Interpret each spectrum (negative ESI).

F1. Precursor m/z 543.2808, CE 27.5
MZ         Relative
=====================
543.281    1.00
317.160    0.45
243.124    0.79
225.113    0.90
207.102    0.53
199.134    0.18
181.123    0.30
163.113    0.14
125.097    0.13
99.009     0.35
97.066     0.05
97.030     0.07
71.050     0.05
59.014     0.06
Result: Composition C27H43O11-; not identified further.

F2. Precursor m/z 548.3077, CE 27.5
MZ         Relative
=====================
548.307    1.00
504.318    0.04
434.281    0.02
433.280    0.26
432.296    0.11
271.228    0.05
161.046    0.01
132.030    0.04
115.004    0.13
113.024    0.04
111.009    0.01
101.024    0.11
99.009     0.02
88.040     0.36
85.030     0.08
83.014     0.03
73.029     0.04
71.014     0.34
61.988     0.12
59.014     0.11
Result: Composition C26H46NO11-; not identified further.

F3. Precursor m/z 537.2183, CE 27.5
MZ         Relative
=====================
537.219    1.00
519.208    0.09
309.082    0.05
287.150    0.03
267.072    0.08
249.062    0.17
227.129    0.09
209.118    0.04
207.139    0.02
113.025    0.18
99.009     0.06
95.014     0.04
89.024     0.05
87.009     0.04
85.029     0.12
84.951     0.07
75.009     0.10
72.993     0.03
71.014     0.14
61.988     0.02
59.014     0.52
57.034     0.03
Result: Likely formula C23H38O14 ([M-H]-, ion C23H37O14-).

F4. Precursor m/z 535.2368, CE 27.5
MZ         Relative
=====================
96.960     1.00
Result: No confident match or formula.

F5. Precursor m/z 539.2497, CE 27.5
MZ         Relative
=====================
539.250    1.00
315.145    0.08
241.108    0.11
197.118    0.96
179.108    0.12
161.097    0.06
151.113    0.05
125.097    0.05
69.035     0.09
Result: Likely formula C27H40O11 ([M-H]-, ion C27H39O11-).

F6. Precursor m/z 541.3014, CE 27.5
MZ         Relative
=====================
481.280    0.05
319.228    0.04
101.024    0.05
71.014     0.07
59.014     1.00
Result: Likely formula C28H46O10 ([M-H]-, ion C28H45O10-).

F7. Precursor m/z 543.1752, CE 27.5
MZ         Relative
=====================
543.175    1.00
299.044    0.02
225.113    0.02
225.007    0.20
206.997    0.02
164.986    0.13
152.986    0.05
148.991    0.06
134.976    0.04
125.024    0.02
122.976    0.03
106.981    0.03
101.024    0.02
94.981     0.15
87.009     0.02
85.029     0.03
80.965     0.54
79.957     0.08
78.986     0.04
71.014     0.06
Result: Fragment formulas: 225.007 C6H9O7S-, 164.986 C4H5O5S-, 94.981 CH3O3S-, 80.965 HO3S-. Likely formula C21H36O14S ([M-H]-, ion C21H35O14S-).

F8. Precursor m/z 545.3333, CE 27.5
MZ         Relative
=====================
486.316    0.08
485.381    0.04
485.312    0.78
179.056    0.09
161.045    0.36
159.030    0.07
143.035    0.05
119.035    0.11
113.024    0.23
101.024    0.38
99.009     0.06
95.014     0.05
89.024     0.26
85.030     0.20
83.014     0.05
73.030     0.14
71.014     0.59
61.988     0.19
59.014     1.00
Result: Fragment formulas: 485.312 C26H45O8-, 101.024 C4H5O3-, 71.014 C3H3O2-, 59.014 C2H3O2-. Composition C28H49O10-; not identified further.

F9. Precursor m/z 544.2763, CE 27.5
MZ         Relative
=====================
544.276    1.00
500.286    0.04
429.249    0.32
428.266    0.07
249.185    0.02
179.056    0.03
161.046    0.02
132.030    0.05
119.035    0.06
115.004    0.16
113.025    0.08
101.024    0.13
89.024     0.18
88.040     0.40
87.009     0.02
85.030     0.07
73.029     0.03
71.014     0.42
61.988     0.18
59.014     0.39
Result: Composition C26H42NO11-; not identified further.

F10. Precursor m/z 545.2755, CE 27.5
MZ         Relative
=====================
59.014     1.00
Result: Composition C30H41O9-; not identified further.

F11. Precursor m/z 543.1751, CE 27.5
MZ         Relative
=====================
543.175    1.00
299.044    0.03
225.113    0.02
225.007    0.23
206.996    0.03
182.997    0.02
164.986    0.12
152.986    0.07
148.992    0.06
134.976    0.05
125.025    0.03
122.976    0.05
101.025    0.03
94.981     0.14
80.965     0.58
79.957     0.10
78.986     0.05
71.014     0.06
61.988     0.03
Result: Likely formula C21H36O14S ([M-H]-, ion C21H35O14S-).

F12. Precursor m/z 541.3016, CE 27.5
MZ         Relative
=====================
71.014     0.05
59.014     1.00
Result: Likely formula C28H46O10 ([M-H]-, ion C28H45O10-).

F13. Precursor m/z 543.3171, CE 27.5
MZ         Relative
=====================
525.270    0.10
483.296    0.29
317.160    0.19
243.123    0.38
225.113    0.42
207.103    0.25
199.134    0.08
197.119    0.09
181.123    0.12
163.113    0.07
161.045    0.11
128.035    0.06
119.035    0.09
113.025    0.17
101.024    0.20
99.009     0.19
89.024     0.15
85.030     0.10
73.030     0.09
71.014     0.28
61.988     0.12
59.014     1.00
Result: Main product ions: 207.103 C12H15O3-, 101.024 C4H5O3-, 71.014 C3H3O2-, 59.014 C2H3O2-. Composition C28H47O10-; not identified further.

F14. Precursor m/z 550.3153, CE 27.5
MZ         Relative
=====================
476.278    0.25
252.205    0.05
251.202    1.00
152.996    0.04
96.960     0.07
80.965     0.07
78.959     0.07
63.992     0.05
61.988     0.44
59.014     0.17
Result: Composition C26H49NO9P-; not identified further. Class: Glycerophospholipids.

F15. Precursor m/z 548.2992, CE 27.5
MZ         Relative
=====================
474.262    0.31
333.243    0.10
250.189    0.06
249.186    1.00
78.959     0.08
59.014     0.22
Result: No annotation.

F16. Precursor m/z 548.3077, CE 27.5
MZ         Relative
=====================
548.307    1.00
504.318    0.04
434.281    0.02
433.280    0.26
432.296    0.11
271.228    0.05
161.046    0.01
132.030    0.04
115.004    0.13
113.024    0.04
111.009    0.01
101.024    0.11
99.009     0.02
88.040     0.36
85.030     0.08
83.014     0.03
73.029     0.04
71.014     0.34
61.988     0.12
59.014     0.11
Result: Main product ions: 433.280 C22H41O8-, 88.040 C3H6NO2-, 71.014 C3H3O2-. Composition C26H46NO11-; not identified further.

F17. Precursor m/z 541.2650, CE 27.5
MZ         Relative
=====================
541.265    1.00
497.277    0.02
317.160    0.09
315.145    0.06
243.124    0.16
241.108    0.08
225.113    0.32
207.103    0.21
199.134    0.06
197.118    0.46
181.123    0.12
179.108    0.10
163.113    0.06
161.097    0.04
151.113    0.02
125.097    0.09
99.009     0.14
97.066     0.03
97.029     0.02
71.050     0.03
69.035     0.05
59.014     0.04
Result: Likely formula C27H42O11 ([M-H]-, ion C27H41O11-).

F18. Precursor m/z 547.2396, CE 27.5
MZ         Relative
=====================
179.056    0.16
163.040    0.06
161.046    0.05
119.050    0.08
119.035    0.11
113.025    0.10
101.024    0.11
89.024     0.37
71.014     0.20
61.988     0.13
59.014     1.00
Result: Composition C25H39O13-; not identified further.

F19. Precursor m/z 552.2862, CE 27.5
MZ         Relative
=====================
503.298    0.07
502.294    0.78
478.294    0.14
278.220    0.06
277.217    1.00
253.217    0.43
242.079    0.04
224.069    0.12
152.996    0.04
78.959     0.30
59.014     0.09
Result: Not annotated.

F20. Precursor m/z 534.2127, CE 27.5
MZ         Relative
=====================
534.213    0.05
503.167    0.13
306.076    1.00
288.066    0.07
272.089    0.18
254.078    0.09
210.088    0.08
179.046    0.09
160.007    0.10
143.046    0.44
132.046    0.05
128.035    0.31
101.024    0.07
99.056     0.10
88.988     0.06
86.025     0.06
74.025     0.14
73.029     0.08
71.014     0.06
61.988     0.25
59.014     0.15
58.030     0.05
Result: Fragments: 306.076 C10H16N3O6S-, 143.046 C5H7N2O3-, 128.035 C5H6NO3-. Composition C22H36N3O10S-; not identified further. Class: Carboxylic acids and derivatives.

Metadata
Species named by the depositors: Lycium chinense
Acquired on: Q Exactive
Study: Reference metabolome of Lycium chinense, several tissues, redundant spectra removed
